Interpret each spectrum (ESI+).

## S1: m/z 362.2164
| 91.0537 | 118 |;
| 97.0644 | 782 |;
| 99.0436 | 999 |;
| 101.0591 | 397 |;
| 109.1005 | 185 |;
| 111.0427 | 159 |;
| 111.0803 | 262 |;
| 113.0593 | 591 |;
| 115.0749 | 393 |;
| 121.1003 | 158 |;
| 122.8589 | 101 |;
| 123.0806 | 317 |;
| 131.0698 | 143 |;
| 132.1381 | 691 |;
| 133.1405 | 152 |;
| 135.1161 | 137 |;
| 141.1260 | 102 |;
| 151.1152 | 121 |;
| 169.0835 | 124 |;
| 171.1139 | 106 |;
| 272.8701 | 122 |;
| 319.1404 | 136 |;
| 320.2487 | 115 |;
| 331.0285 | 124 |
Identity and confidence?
The ion is C17H32NO7+. Retention time: 19.1 min.
Fragment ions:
- 135.1161 C10H15+
- 131.0698 C6H11O3+
- 123.0806 C8H11O+
- 121.1003 C9H13+
- 115.0749 C6H11O2+
- 113.0593 C6H9O2+
- 111.0803 C7H11O+
- 109.1005 C8H13+
- 101.0591 C5H9O2+
- 99.0436 C5H7O2+
- 97.0644 C6H9O+
- 91.0537 C7H7+

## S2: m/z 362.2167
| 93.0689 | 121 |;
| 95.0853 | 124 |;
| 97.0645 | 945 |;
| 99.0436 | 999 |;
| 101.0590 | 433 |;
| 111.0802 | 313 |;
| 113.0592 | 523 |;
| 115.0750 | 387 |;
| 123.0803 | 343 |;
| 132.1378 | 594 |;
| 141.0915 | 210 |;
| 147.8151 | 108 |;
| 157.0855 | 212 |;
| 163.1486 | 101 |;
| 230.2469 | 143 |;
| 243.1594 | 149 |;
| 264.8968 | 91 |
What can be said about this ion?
The ion is C17H32NO7+. Retention time: 16.6 min.
Fragment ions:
- 243.1594 C13H23O4+
- 230.2469 C14H32NO+
- 163.1486 C12H19+
- 157.0855 C8H13O3+
- 141.0915 C8H13O2+
- 123.0803 C8H11O+
- 115.0750 C6H11O2+
- 113.0592 C6H9O2+
- 111.0802 C7H11O+
- 101.0590 C5H9O2+
- 99.0436 C5H7O2+
- 97.0645 C6H9O+
- 95.0853 C7H11+
- 93.0689 C7H9+

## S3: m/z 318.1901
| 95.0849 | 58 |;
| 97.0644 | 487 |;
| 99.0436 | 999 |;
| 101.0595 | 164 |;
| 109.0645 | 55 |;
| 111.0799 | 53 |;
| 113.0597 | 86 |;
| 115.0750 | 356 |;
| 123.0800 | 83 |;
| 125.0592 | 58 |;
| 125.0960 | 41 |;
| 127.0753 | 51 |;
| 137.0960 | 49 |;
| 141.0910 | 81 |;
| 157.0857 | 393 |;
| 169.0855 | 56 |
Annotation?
The ion is C15H28NO6+. Retention time: 16.8 min.
Fragment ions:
- 169.0855 C9H13O3+
- 157.0857 C8H13O3+
- 141.0910 C8H13O2+
- 137.0960 C9H13O+
- 127.0753 C7H11O2+
- 125.0960 C8H13O+
- 125.0592 C7H9O2+
- 123.0800 C8H11O+
- 115.0750 C6H11O2+
- 113.0597 C6H9O2+
- 111.0799 C7H11O+
- 109.0645 C7H9O+
- 101.0595 C5H9O2+
- 99.0436 C5H7O2+
- 97.0644 C6H9O+
- 95.0849 C7H11+

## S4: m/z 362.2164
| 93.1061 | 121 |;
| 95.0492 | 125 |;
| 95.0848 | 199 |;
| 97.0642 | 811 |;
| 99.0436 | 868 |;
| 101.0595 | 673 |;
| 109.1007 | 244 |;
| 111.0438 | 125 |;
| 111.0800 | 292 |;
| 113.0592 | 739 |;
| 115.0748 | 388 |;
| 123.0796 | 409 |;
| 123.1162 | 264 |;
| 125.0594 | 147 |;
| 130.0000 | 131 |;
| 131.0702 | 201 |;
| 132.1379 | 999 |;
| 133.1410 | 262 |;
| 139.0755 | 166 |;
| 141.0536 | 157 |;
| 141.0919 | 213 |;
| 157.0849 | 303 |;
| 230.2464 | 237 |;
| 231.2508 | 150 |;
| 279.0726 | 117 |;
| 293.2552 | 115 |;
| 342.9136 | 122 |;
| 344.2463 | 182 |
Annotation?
The ion is C17H32NO7+. Retention time: 19.3 min.
Fragment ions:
- 230.2464 C14H32NO+
- 157.0849 C8H13O3+
- 141.0536 C7H9O3+
- 139.0755 C8H11O2+
- 131.0702 C6H11O3+
- 125.0594 C7H9O2+
- 123.1162 C9H15+
- 123.0796 C8H11O+
- 115.0748 C6H11O2+
- 113.0592 C6H9O2+
- 111.0800 C7H11O+
- 111.0438 C6H7O2+
- 109.1007 C8H13+
- 101.0595 C5H9O2+
- 99.0436 C5H7O2+
- 97.0642 C6H9O+
- 95.0848 C7H11+
- 95.0492 C6H7O+

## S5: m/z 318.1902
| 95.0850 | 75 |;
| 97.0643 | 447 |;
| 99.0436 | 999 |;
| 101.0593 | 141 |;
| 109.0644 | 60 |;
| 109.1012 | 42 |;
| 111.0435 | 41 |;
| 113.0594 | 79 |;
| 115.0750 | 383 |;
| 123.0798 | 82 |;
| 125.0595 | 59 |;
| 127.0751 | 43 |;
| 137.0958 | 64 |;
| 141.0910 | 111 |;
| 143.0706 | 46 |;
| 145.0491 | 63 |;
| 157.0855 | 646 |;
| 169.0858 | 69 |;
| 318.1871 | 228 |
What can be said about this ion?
The ion is C15H28NO6+. Retention time: 17.5 min.
Fragment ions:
- 318.1871 C15H28NO6+ precursor
- 169.0858 C9H13O3+
- 157.0855 C8H13O3+
- 145.0491 C6H9O4+
- 143.0706 C7H11O3+
- 141.0910 C8H13O2+
- 137.0958 C9H13O+
- 127.0751 C7H11O2+
- 125.0595 C7H9O2+
- 123.0798 C8H11O+
- 115.0750 C6H11O2+
- 113.0594 C6H9O2+
- 111.0435 C6H7O2+
- 109.1012 C8H13+
- 109.0644 C7H9O+
- 101.0593 C5H9O2+
- 99.0436 C5H7O2+
- 97.0643 C6H9O+
- 95.0850 C7H11+

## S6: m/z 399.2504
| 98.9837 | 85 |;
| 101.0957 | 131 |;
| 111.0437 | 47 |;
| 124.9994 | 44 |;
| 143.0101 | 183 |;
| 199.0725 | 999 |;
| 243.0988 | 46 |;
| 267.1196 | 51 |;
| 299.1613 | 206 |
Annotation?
Formula C18H39O7P, ion [M+H]+. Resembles Tri(butoxyethyl)phosphate (CCCCOCCOP(=O)(OCCOCCCC)OCCOCCCC) but not peak for peak; possibly an isomer. Retention time: 17.0 min.
Fragment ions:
- 299.1613 C12H28O6P+
- 243.0988 C8H20O6P+
- 199.0725 C6H16O5P+
- 143.0101 C2H8O5P+
- 124.9994 C2H6O4P+
- 101.0957 C6H13O+
- 98.9837 H4O4P+

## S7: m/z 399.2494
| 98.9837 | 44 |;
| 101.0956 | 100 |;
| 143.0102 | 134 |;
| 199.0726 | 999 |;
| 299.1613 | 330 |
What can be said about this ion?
[M+H]+ of Tri(butoxyethyl)phosphate (C18H39O7P); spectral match. CCCCOCCOP(=O)(OCCOCCCC)OCCOCCCC A positional isomer or stereoisomer could give the same spectrum. Retention time: 17.2 min.
Fragment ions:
- 299.1613 C12H28O6P+ from *OP(=O)(OCCOCCCC)OCCOCCCC
- 199.0726 C6H16O5P+
- 143.0102 C2H8O5P+
- 101.0956 C6H13O+ from *CCOCCCC
- 98.9837 H4O4P+

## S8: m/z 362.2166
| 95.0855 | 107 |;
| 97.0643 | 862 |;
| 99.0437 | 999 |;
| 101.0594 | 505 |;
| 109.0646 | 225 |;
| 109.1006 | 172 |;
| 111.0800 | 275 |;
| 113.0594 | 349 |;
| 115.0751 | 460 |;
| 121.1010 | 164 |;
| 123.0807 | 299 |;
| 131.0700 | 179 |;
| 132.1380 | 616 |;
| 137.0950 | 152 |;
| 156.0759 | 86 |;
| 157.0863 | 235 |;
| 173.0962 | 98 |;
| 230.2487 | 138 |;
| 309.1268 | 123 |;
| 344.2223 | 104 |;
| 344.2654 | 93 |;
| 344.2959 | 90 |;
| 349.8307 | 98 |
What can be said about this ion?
The ion is C17H32NO7+. Retention time: 18.1 min.
Fragment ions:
- 173.0962 C12H13O+
- 157.0863 C8H13O3+
- 137.0950 C9H13O+
- 131.0700 C6H11O3+
- 123.0807 C8H11O+
- 121.1010 C9H13+
- 115.0751 C6H11O2+
- 113.0594 C6H9O2+
- 111.0800 C7H11O+
- 109.1006 C8H13+
- 109.0646 C7H9O+
- 101.0594 C5H9O2+
- 99.0437 C5H7O2+
- 97.0643 C6H9O+
- 95.0855 C7H11+

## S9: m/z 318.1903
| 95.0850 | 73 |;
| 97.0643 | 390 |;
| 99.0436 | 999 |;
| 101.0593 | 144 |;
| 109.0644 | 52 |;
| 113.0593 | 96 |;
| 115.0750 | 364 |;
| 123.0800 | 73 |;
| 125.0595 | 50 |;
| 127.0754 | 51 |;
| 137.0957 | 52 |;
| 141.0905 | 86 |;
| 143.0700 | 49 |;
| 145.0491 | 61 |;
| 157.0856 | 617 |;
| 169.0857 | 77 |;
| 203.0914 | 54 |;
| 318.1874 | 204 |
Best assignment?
The ion is C15H28NO6+. Retention time: 17.0 min.
Fragment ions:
- 318.1874 C15H28NO6+ precursor
- 203.0914 C9H15O5+
- 169.0857 C9H13O3+
- 157.0856 C8H13O3+
- 145.0491 C6H9O4+
- 143.0700 C7H11O3+
- 141.0905 C8H13O2+
- 137.0957 C9H13O+
- 127.0754 C7H11O2+
- 125.0595 C7H9O2+
- 123.0800 C8H11O+
- 115.0750 C6H11O2+
- 113.0593 C6H9O2+
- 109.0644 C7H9O+
- 101.0593 C5H9O2+
- 99.0436 C5H7O2+
- 97.0643 C6H9O+
- 95.0850 C7H11+

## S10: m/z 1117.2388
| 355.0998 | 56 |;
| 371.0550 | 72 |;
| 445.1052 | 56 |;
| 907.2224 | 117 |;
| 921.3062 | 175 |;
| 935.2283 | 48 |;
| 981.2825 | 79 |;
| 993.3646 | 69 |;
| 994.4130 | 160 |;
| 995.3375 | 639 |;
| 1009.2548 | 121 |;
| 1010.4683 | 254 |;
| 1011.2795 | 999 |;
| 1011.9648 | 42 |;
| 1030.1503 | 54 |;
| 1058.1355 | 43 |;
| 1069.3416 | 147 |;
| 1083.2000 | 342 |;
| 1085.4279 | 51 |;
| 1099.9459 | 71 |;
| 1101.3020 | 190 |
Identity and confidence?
Unassigned. Retention time: 23.3 min.

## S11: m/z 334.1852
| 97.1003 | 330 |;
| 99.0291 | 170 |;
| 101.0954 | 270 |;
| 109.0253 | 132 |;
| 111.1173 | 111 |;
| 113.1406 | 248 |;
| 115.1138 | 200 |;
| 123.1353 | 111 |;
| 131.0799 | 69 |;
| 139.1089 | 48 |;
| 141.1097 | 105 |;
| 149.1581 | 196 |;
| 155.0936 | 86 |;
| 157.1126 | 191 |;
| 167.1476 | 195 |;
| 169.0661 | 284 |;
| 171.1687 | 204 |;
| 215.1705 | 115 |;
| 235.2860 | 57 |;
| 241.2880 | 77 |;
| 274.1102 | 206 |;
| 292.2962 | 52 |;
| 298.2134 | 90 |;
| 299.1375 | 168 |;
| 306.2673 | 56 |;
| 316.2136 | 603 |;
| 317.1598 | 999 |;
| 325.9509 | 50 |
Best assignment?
Unassigned. Retention time: 17.3 min.

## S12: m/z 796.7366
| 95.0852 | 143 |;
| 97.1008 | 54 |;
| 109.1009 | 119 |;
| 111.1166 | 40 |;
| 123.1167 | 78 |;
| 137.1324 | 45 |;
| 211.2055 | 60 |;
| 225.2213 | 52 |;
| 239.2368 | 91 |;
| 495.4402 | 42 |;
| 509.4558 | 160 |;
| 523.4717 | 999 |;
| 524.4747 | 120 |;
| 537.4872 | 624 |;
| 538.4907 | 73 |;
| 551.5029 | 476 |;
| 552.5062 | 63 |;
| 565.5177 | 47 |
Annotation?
Lipid: TG 46:0 (C49H94O6, [M+NH4]+). Retention time: 27.7 min.
Fragment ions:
- 565.5177 C36H69O4+
- 551.5029 C35H67O4+
- 537.4872 C34H65O4+
- 523.4717 C33H63O4+
- 509.4558 C32H61O4+
- 495.4402 C31H59O4+
- 239.2368 C16H31O+
- 225.2213 C15H29O+
- 211.2055 C14H27O+
- 137.1324 C10H17+
- 123.1167 C9H15+
- 111.1166 C8H15+
- 109.1009 C8H13+
- 97.1008 C7H13+
- 95.0852 C7H11+

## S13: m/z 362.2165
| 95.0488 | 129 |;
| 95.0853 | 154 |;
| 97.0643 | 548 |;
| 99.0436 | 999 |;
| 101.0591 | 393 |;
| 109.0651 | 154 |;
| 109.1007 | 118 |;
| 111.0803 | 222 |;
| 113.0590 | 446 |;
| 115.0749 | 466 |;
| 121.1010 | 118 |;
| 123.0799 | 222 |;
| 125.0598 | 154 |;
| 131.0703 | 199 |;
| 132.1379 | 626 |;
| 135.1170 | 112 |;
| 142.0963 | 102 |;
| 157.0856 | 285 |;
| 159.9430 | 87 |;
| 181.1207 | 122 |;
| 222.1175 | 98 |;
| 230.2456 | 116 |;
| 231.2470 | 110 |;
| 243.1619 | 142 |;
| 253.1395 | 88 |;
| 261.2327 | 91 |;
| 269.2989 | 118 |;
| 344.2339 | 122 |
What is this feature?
The ion is C17H32NO7+. Retention time: 16.8 min.
Fragment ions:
- 243.1619 C16H21NO+•
- 157.0856 C8H13O3+
- 135.1170 C10H15+
- 131.0703 C6H11O3+
- 125.0598 C7H9O2+
- 123.0799 C8H11O+
- 121.1010 C9H13+
- 115.0749 C6H11O2+
- 113.0590 C6H9O2+
- 111.0803 C7H11O+
- 109.1007 C8H13+
- 109.0651 C7H9O+
- 101.0591 C5H9O2+
- 99.0436 C5H7O2+
- 97.0643 C6H9O+
- 95.0853 C7H11+
- 95.0488 C6H7O+

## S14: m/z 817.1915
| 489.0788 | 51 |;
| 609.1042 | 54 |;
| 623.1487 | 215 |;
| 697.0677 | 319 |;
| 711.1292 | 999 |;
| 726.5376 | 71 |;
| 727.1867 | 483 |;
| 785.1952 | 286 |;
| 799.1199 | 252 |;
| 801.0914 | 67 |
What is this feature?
No confident match or formula. Retention time: 20.1 min.

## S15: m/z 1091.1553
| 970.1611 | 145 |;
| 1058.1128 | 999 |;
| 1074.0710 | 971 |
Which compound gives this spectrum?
Unknown. Retention time: 22.6 min.

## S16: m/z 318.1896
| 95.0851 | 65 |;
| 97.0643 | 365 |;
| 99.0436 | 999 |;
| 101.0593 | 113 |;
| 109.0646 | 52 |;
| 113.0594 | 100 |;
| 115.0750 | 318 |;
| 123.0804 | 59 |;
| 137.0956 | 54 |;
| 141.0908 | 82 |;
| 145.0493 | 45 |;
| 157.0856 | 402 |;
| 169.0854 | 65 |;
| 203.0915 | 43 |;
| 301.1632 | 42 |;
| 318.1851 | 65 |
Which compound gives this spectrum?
C15H28NO6+; most likely C15H24O6 as [M+NH4]+. No structure assigned. Retention time: 17.4 min.
Fragment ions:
- 301.1632 C15H25O6+ (NH3 lost)
- 203.0915 C9H15O5+
- 169.0854 C9H13O3+
- 157.0856 C8H13O3+
- 145.0493 C6H9O4+
- 141.0908 C8H13O2+
- 137.0956 C9H13O+
- 123.0804 C8H11O+
- 115.0750 C6H11O2+
- 113.0594 C6H9O2+
- 109.0646 C7H9O+
- 101.0593 C5H9O2+
- 99.0436 C5H7O2+
- 97.0643 C6H9O+
- 95.0851 C7H11+

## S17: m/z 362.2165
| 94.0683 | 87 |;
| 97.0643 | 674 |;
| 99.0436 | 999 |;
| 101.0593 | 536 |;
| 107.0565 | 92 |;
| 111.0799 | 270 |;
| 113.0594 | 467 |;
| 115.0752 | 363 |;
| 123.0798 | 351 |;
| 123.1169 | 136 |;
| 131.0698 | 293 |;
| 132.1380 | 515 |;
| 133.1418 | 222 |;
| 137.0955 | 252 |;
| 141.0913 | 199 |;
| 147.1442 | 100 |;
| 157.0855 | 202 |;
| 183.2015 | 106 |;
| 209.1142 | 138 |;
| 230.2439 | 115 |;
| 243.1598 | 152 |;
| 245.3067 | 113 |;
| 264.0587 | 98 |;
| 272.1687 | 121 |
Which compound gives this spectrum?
The ion is C17H32NO7+. Retention time: 18.2 min.
Fragment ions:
- 157.0855 C8H13O3+
- 141.0913 C8H13O2+
- 137.0955 C9H13O+
- 131.0698 C6H11O3+
- 123.1169 C9H15+
- 123.0798 C8H11O+
- 115.0752 C6H11O2+
- 113.0594 C6H9O2+
- 111.0799 C7H11O+
- 101.0593 C5H9O2+
- 99.0436 C5H7O2+
- 97.0643 C6H9O+

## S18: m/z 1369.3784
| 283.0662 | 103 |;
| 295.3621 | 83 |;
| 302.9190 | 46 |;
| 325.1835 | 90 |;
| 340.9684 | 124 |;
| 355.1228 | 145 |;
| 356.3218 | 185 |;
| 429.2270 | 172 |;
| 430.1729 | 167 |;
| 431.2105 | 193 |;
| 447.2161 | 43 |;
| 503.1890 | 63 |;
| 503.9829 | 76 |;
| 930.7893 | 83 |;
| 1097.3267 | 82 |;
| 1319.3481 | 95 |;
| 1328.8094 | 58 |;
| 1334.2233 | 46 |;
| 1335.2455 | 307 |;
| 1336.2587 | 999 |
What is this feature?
Unassigned. Retention time: 23.4 min.

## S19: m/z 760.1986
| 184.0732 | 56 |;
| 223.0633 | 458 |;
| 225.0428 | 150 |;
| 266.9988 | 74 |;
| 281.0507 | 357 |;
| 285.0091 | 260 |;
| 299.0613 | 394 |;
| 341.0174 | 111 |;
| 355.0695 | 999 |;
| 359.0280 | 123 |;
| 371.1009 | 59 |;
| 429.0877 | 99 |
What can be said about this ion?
Unassigned. Retention time: 18.1 min.

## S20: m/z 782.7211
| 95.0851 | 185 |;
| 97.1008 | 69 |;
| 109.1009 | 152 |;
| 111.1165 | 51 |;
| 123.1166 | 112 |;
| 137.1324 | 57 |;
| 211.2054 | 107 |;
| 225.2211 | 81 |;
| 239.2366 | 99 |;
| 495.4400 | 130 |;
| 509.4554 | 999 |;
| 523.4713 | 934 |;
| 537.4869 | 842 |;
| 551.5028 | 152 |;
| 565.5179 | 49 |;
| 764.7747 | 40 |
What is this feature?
Level 3: TG 45:0 | C48H92O6 | [M+NH4]+. Only the total of carbons and double bonds is known. Retention time: 27.5 min.
Fragment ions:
- 565.5179 C36H69O4+
- 551.5028 C35H67O4+
- 537.4869 C34H65O4+
- 523.4713 C33H63O4+
- 509.4554 C32H61O4+
- 495.4400 C31H59O4+
- 239.2366 C16H31O+
- 225.2211 C15H29O+
- 211.2054 C14H27O+
- 137.1324 C10H17+
- 123.1166 C9H15+
- 111.1165 C8H15+
- 109.1009 C8H13+
- 97.1008 C7H13+
- 95.0851 C7H11+

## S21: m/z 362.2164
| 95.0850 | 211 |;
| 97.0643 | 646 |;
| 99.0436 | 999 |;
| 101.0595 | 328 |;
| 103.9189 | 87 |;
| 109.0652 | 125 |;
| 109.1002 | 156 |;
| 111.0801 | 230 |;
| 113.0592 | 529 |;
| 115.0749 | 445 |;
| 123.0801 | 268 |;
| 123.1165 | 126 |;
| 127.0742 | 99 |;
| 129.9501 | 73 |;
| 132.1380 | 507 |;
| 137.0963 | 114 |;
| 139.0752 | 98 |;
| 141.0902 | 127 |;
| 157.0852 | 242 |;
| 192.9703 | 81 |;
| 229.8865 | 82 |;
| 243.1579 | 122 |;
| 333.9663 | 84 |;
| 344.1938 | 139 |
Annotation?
The ion is C17H32NO7+. Retention time: 16.2 min.
Fragment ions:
- 243.1579 C13H23O4+
- 157.0852 C8H13O3+
- 141.0902 C8H13O2+
- 139.0752 C8H11O2+
- 137.0963 C9H13O+
- 127.0742 C7H11O2+
- 123.1165 C9H15+
- 123.0801 C8H11O+
- 115.0749 C6H11O2+
- 113.0592 C6H9O2+
- 111.0801 C7H11O+
- 109.1002 C8H13+
- 109.0652 C7H9O+
- 101.0595 C5H9O2+
- 99.0436 C5H7O2+
- 97.0643 C6H9O+
- 95.0850 C7H11+

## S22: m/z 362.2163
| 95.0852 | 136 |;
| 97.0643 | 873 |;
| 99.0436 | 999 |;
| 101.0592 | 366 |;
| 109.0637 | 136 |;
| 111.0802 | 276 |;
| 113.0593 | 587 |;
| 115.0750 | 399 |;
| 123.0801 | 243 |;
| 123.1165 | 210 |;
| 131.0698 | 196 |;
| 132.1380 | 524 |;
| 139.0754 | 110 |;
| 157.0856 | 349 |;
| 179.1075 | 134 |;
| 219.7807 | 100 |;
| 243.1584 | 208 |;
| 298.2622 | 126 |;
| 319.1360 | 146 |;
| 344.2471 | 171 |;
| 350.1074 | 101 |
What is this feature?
The ion is C17H32NO7+. Retention time: 17.5 min.
Fragment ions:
- 243.1584 C13H23O4+
- 157.0856 C8H13O3+
- 139.0754 C8H11O2+
- 131.0698 C6H11O3+
- 123.1165 C9H15+
- 123.0801 C8H11O+
- 115.0750 C6H11O2+
- 113.0593 C6H9O2+
- 111.0802 C7H11O+
- 109.0637 C7H9O+
- 101.0592 C5H9O2+
- 99.0436 C5H7O2+
- 97.0643 C6H9O+
- 95.0852 C7H11+

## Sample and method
Acquired on: LTQ Velos ETD
Run type: blank
Method: LC-MS/MS lipidomics positive mode
Project: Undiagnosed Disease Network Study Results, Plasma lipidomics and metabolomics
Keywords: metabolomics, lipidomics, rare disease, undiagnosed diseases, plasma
